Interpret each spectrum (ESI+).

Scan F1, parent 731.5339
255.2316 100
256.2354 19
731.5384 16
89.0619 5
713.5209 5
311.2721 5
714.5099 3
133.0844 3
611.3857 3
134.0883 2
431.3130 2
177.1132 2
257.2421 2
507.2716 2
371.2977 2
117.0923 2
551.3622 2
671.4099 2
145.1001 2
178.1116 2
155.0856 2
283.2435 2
C39H68FN8O4+ fits the precursor and fragments; [M+H]+ of C39H67FN8O4. Structure not assigned. Retention time: 412 s.
Assigned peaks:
- 731.5384 C39H68FN8O4+ precursor
- 713.5209 C39H66FN8O3+ (H2O lost)
- 255.2316 C16H31O2+

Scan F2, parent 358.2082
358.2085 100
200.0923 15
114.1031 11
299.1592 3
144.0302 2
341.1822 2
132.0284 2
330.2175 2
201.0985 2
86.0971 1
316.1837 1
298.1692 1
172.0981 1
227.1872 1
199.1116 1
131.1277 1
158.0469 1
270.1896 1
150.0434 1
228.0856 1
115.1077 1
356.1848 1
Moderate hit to 3-[[(2S)-1-(4-carbamimidamidobutylamino)-4-methyl-1-oxopentan-2-yl]carbamoyl]oxirane-2-carboxylic acid, C(CC(C)C)(N=C(O)C1OC1C(=O)O)C(O)=NCCCCNC(=N)N; C15H27N5O5 as [M+H]+. The formula is firmer than the structure. (Organoheterocyclic compounds / Epoxides). Retention time: 133 s.
Assigned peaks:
- 358.2085 C15H28N5O5+ precursor
- 341.1822 C15H25N4O5+ (NH3 lost)
- 299.1592 C14H23N2O5+ (CH5N3 lost)
- 200.0923 C9H14NO4+
- 132.0284 C4H6NO4+
- 114.1031 C5H12N3+
- 86.0971 C5H12N+

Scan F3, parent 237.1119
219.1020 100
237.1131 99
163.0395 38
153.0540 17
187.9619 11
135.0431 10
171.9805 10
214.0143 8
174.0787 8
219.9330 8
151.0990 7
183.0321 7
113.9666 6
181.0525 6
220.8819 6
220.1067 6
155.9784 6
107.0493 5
Ion formula C13H17O4+; adduct and structure open. Retention time: 272 s.
Assigned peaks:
- 237.1131 C13H17O4+ precursor
- 219.1020 C13H15O3+ (H2O lost)
- 163.0395 C9H7O3+ (C4H10O lost)
- 153.0540 C8H9O3+ (C5H8O lost)
- 135.0431 C8H7O2+
- 107.0493 C7H7O+

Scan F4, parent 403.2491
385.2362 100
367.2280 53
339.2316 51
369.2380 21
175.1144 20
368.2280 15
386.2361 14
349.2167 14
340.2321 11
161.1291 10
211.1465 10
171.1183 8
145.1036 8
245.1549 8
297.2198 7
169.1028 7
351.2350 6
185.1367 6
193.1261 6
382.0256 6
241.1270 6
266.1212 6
Ion formula C24H35O5+; adduct and structure open. Retention time: 265 s.
Assigned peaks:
- 385.2362 C24H33O4+ (H2O lost)
- 367.2280 C24H31O3+ (2 H2O lost)
- 349.2167 C24H29O2+ (3 H2O lost)
- 339.2316 C23H31O2+ (CH2O2 + H2O lost)
- 297.2198 C21H29O+
- 211.1465 C16H19+

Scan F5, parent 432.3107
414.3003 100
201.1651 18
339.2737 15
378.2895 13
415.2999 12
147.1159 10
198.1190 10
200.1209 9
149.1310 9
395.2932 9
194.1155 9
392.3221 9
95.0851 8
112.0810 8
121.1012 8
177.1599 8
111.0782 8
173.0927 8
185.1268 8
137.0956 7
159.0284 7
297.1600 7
Ion formula C26H42NO4+; adduct and structure open. Retention time: 270 s.
Assigned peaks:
- 414.3003 C26H40NO3+ (H2O lost)
- 147.1159 C11H15+
- 137.0956 C9H13O+
- 121.1012 C9H13+
- 95.0851 C7H11+

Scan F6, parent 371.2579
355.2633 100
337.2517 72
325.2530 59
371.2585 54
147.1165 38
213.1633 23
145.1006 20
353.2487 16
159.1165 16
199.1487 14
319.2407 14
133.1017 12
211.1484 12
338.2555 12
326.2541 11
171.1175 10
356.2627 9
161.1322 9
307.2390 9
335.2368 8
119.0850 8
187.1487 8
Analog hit: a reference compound | CC(CCC(=O)O)C1CCC2C3CC(=O)C4CC(O)CCC4(C)C3CCC12C | [M+H-H2O]+ | delta -2.0157 | -H2. Ion formula C24H35O3+. The scaffold is a hypothesis. Retention time: 308 s.
Assigned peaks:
- 371.2585 C24H35O3+ precursor
- 353.2487 C24H33O2+ (H2O lost)
- 335.2368 C24H31O+ (2 H2O lost)
- 213.1633 C16H21+
- 211.1484 C16H19+
- 199.1487 C15H19+
- 187.1487 C14H19+
- 171.1175 C13H15+
- 161.1322 C12H17+
- 159.1165 C12H15+
- 147.1165 C11H15+
- 145.1006 C11H13+
- 133.1017 C10H13+
- 119.0850 C9H11+

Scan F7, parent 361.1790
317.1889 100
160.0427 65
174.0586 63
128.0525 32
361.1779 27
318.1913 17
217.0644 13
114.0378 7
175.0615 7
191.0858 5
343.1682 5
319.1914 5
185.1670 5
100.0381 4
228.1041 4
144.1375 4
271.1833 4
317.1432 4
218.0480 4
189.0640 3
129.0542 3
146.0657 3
Ion C16H29N2O5S+, likely [M+H]+ of C16H28N2O5S; structure open. Likely class: Carboxylic acids and derivatives. Retention time: 240 s.
Possible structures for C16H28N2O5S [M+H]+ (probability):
- CCCCCCCC(=O)NC(C(=O)O)C1NC(C(=O)O)C(C)(C)S1 (in silico): 0.16
- something else: 0.84
Assigned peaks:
- 361.1779 C16H29N2O5S+ precursor
- 343.1682 C16H27N2O4S+ (H2O lost)
- 317.1889 C15H29N2O3S+ (CO2 lost)
- 228.1041 C11H18NO2S+
- 217.0644 C8H13N2O3S+
- 191.0858 C15H11+
- 174.0586 C7H12NO2S+
- 160.0427 C6H10NO2S+
- 144.1375 C8H18NO+
- 128.0525 C6H10NS+
- 114.0378 C5H8NS+
- 100.0381 C4H6NO2+

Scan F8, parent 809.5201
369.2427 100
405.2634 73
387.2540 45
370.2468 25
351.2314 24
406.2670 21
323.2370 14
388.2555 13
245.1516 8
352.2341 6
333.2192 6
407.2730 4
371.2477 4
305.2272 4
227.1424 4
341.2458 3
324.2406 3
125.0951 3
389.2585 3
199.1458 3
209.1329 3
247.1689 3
Ion formula C48H73O10+; adduct and structure open. Likely class: Steroids and steroid derivatives. Retention time: 253 s.
Assigned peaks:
- 405.2634 C24H37O5+
- 387.2540 C24H35O4+
- 369.2427 C24H33O3+
- 351.2314 C24H31O2+
- 333.2192 C24H29O+
- 323.2370 C23H31O+
- 245.1516 C16H21O2+

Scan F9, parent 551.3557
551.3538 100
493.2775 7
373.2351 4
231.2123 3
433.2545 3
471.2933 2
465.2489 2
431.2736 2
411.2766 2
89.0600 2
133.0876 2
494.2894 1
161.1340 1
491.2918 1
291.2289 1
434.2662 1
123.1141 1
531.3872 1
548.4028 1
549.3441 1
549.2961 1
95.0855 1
Ion formula C29H52NaO8+; adduct and structure open. Another ion of the same compound would help confirm this. Retention time: 384 s.
Assigned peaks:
- 551.3538 C29H52NaO8+ precursor
- 493.2775 C25H42NaO8+ (C4H10 lost)
- 433.2545 C23H38NaO6+
- 431.2736 C24H40NaO5+
- 373.2351 C21H34NaO4+
- 291.2289 C17H32NaO2+
- 95.0855 C7H11+

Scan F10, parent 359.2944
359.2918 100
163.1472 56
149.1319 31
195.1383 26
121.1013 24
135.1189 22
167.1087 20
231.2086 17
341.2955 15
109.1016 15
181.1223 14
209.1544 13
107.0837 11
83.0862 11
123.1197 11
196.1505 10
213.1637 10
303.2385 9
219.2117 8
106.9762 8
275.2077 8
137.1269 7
Ion formula C24H39O2+; adduct and structure open. Retention time: 369 s.
Assigned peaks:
- 359.2918 C24H39O2+ precursor
- 219.2117 C16H27+
- 213.1637 C16H21+
- 209.1544 C13H21O2+
- 195.1383 C12H19O2+
- 181.1223 C11H17O2+
- 163.1472 C12H19+
- 149.1319 C11H17+
- 121.1013 C9H13+
- 109.1016 C8H13+
- 83.0862 C6H11+

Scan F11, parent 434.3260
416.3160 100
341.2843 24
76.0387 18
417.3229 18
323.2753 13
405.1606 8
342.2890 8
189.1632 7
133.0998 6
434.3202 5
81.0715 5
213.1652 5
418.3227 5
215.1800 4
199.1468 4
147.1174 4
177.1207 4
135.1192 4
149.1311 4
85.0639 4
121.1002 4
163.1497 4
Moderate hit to Glycolithocholic acid, CC(CCC(=O)NCC(=O)O)C1CCC2C3CCC4CC(O)CCC4(C)C3CCC12C; C26H43NO4 as [M+H]+. The formula is firmer than the structure. Compound class: Lipids and lipid-like molecules > Steroids and steroid derivatives. Retention time: 319 s.
Assigned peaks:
- 416.3160 C26H42NO3+ (H2O lost)
- 341.2843 C24H37O+ (C2H7NO3 lost)
- 215.1800 C16H23+
- 189.1632 C14H21+
- 147.1174 C11H15+
- 121.1002 C9H13+
- 85.0639 C5H9O+
- 76.0387 C2H6NO2+

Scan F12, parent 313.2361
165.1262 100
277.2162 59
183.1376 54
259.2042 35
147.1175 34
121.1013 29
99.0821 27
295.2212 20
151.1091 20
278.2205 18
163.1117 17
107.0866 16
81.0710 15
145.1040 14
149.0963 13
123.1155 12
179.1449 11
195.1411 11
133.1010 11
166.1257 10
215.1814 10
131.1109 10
Ion formula C18H33O4+; adduct and structure open. Retention time: 299 s.
Assigned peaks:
- 277.2162 C18H29O2+ (2 H2O lost)
- 259.2042 C18H27O+ (3 H2O lost)
- 183.1376 C11H19O2+
- 165.1262 C11H17O+
- 163.1117 C11H15O+
- 149.0963 C10H13O+
- 147.1175 C11H15+
- 133.1010 C10H13+
- 121.1013 C9H13+

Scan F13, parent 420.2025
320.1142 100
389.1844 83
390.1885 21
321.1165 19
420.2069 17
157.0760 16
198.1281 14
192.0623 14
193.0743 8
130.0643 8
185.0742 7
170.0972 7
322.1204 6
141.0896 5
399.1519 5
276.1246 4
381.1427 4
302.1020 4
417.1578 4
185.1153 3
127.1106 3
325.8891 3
Ion C23H26N5O3+, likely [M+H]+ of C23H25N5O3; structure open. Likely class: Indoles and derivatives. Retention time: 262 s.
Possible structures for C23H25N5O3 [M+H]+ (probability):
- roquefortine F, C=CC(C)(C)C12CC3C(O)=NC(=Cc4c[nH]cn4)C(=O)N3C1N(OC)c1ccccc12: 0.21
- Roquefortine I, C=CC(C)(C)C12CC3(OC)C(=O)NC(=Cc4cnc[nH]4)C(=O)N3C1Nc1ccccc12: 0.17
- something else: 0.62
Assigned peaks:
- 420.2069 C23H26N5O3+ precursor
- 389.1844 C22H23N5O2+•
- 320.1142 C17H14N5O2+
- 276.1246 C16H14N5+
- 198.1281 C14H16N+
- 157.0760 C10H9N2+
- 130.0643 C9H8N+

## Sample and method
Sample origin: Homo sapiens
MS platform: maXis
Preparation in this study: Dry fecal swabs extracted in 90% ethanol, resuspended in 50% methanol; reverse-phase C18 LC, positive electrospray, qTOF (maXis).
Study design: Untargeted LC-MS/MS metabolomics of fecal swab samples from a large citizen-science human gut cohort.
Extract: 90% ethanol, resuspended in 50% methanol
Material: feces
Clinical group: unhealthy (not otherwise specified)
Data set: AmericanGut3K dataset
